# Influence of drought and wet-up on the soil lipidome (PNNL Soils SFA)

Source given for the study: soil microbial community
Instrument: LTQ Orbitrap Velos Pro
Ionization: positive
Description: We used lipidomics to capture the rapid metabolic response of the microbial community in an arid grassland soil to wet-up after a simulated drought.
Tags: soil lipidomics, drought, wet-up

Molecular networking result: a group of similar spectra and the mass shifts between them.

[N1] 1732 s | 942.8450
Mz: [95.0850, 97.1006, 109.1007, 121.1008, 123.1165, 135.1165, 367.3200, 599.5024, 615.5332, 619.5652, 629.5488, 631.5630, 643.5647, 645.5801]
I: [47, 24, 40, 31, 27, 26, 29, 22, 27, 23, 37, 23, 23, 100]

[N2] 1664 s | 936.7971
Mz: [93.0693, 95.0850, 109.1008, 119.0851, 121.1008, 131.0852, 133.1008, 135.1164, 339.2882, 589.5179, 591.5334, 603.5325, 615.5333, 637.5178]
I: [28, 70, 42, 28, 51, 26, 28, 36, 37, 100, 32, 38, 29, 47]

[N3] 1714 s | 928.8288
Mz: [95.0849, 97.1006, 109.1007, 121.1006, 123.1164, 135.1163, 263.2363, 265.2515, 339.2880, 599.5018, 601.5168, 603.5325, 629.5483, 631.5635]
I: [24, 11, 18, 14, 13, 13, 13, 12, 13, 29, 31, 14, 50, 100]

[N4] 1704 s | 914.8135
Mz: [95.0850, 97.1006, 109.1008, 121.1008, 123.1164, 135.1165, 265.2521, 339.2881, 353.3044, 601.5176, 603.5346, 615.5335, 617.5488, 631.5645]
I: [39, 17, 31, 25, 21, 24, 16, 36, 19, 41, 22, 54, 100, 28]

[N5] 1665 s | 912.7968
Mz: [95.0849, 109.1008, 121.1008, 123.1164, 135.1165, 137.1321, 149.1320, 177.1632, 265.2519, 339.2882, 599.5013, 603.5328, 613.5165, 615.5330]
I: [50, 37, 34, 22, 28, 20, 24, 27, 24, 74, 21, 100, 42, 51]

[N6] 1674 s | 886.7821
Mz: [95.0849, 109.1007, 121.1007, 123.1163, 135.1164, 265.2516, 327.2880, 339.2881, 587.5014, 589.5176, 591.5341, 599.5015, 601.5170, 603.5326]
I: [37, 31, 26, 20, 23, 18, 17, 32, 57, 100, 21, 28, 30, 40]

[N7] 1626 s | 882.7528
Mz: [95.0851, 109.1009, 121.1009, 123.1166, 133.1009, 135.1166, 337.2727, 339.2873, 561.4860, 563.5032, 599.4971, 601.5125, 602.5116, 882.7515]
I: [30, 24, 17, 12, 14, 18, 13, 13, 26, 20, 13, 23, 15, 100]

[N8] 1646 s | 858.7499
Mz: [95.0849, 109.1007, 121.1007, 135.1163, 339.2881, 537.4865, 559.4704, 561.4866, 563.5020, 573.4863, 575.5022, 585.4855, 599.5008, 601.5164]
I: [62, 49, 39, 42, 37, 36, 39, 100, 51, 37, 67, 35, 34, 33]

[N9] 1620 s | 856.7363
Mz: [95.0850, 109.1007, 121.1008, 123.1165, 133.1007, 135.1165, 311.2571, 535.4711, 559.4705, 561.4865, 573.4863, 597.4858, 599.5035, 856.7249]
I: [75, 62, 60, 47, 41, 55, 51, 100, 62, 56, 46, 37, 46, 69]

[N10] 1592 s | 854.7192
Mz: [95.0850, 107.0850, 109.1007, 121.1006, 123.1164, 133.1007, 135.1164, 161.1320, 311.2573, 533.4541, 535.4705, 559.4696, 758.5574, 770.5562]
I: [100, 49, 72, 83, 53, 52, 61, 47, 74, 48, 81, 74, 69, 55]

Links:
N9 - N10: 2.0171 (+H2)
N7 - N10: 28.0336 (+C2H4)
N8 - N9: 2.0136 (+H2)
N6 - N8: 28.0322 (+C2H4)
N3 - N6: 42.0467 (+C3H6)
N4 - N6: 28.0314 (+C2H4)
N2 - N6: 50.0150 (+C4H2)
N5 - N6: 26.0146 (+C2H2)
N1 - N6: 56.0629 (+C4H8)

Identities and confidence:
N10: Lipid: TG 51:6 (C54H92O6, [M+NH4]+). Only the total of carbons and double bonds is known.
N9: triacylglycerol; TG 51:5; C54H94O6; [M+NH4]+. Only the total of carbons and double bonds is known.
N7: The ion is C56H100NO6+. Class: Glycerolipids.
N8: triacylglycerol; TG 51:4; C54H96O6; [M+NH4]+. Sum composition; the individual chains are not resolved.
N6: [M+NH4]+ of TG 53:4, C56H100O6 (rule-based lipid annotation).
N3: Lipid: TG 56:4 (C59H106O6, [M+NH4]+).
N4: Lipid: TG 55:4 (C58H104O6, [M+NH4]+). Only the total of carbons and double bonds is known.
N2: [M+NH4]+ of TG 57:7, C60H102O6 (rule-based lipid annotation).
N5: Level 3: TG 55:5 | C58H102O6 | [M+NH4]+.
N1: triacylglycerol; TG 57:4; C60H108O6; [M+NH4]+. Sum composition; the individual chains are not resolved.
